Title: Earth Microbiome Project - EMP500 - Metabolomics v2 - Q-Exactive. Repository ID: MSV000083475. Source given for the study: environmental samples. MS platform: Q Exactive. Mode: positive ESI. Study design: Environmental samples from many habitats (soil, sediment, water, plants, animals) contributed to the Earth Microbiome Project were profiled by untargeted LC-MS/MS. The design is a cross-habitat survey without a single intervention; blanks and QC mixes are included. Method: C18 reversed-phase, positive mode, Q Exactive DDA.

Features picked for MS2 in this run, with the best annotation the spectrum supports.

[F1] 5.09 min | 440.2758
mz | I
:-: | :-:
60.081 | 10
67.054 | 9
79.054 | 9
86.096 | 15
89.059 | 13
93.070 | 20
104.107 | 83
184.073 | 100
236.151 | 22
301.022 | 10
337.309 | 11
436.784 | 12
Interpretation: [M+H]+ of LPC 12:0, C20H42NO7P (rule-based lipid annotation).
Peak assignments: 184.073 = C5H15NO4P+; 104.107 = C5H14NO+; 93.070 = C7H9+; 89.059 = C4H9O2+; 86.096 = C5H12N+; 79.054 = C6H7+; 67.054 = C5H7+; 60.081 = C3H10N+

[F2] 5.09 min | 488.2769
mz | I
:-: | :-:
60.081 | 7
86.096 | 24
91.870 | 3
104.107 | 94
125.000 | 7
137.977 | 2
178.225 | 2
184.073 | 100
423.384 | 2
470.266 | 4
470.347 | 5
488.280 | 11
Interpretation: Lipid: LPC 16:4 (C24H42NO7P, [M+H]+).
Peak assignments: 488.280 = C24H43NO7P+ (precursor); 184.073 = C5H15NO4P+; 125.000 = C2H6O4P+; 104.107 = C5H14NO+; 86.096 = C5H12N+; 60.081 = C3H10N+

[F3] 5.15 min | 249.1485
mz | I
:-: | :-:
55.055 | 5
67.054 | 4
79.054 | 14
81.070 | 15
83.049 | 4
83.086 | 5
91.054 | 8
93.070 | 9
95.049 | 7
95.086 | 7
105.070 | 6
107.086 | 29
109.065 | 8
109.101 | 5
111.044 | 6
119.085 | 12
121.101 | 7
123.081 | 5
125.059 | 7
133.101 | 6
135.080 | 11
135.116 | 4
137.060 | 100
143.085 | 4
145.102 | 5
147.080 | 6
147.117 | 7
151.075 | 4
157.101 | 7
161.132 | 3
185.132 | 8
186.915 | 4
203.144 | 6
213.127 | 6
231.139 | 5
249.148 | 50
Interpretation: Likely formula C15H20O3 ([M+H]+, ion C15H21O3+). (p = 0.79).
Peak assignments: 249.148 = C15H21O3+ (precursor); 231.139 = C15H19O2+ (H2O lost); 213.127 = C15H17O+ (2 H2O lost); 185.132 = C14H17+ (CH2O2 + H2O lost); 157.101 = C12H13+ (C3H8O3 lost); 147.117 = C11H15+; 147.080 = C10H11O+; 145.102 = C11H13+; 137.060 = C8H9O2+; 135.116 = C10H15+; 135.080 = C9H11O+; 133.101 = C10H13+; 125.059 = C7H9O2+; 123.081 = C8H11O+; 121.101 = C9H13+; 119.085 = C9H11+; 111.044 = C6H7O2+; 109.101 = C8H13+; 109.065 = C7H9O+; 107.086 = C8H11+; 105.070 = C8H9+; 95.086 = C7H11+; 95.049 = C6H7O+; 93.070 = C7H9+; 91.054 = C7H7+; 83.086 = C6H11+; 83.049 = C5H7O+; 81.070 = C6H9+; 79.054 = C6H7+; 55.055 = C4H7+

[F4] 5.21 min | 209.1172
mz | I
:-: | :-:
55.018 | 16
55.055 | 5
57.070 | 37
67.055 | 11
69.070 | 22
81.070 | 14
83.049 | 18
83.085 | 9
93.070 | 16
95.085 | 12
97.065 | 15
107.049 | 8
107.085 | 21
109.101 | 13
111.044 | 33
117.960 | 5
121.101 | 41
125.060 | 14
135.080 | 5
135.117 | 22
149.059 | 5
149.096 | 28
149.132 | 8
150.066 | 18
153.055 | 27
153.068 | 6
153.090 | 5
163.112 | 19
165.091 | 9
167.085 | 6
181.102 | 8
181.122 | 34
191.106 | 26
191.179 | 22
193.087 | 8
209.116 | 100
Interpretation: Composition C12H17O3+; not identified further. (p = 1.00).
Peak assignments: 209.116 = C12H17O3+ (precursor); 193.087 = C11H13O3+ (CH4 lost); 191.106 = C12H15O2+ (H2O lost); 181.122 = C11H17O2+ (CO lost); 165.091 = C10H13O2+ (C2H4O lost); 163.112 = C11H15O+ (CH2O2 lost); 153.055 = C8H9O3+ (C4H8 lost); 149.096 = C10H13O+ (C2H4O2 lost); 149.059 = C9H9O2+ (C3H8O lost); 135.117 = C10H15+ (C2H2O3 lost); 135.080 = C9H11O+ (C3H6O2 lost); 125.060 = C7H9O2+ (C5H8O lost); 121.101 = C9H13+ (C3H4O3 lost); 111.044 = C6H7O2+ (C6H10O lost); 109.101 = C8H13+; 107.085 = C8H11+; 107.049 = C7H7O+; 97.065 = C6H9O+; 95.085 = C7H11+; 93.070 = C7H9+; 83.085 = C6H11+; 83.049 = C5H7O+; 81.070 = C6H9+; 69.070 = C5H9+; 67.055 = C5H7+; 57.070 = C4H9+; 55.055 = C4H7+; 55.018 = C3H3O+

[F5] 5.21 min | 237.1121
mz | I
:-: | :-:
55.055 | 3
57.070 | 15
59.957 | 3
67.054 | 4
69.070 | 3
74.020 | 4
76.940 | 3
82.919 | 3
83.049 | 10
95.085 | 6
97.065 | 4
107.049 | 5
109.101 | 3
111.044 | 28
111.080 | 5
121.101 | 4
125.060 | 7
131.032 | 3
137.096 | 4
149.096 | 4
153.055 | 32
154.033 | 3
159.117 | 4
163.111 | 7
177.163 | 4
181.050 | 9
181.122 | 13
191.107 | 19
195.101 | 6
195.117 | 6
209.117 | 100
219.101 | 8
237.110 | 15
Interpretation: Composition C13H17O4+; not identified further. (p = 0.99).
Peak assignments: 237.110 = C13H17O4+ (precursor); 219.101 = C13H15O3+ (H2O lost); 209.117 = C12H17O3+ (CO lost); 195.101 = C11H15O3+ (C2H2O lost); 191.107 = C12H15O2+ (CH2O2 lost); 181.122 = C11H17O2+ (C2O2 lost); 181.050 = C9H9O4+ (C4H8 lost); 163.111 = C11H15O+ (C2H2O3 lost); 159.117 = C12H15+ (CH2O4 lost); 153.055 = C8H9O3+ (C5H8O lost); 149.096 = C10H13O+ (C3H4O3 lost); 125.060 = C7H9O2+; 111.080 = C7H11O+; 111.044 = C6H7O2+; 107.049 = C7H7O+; 95.085 = C7H11+; 83.049 = C5H7O+; 57.070 = C4H9+
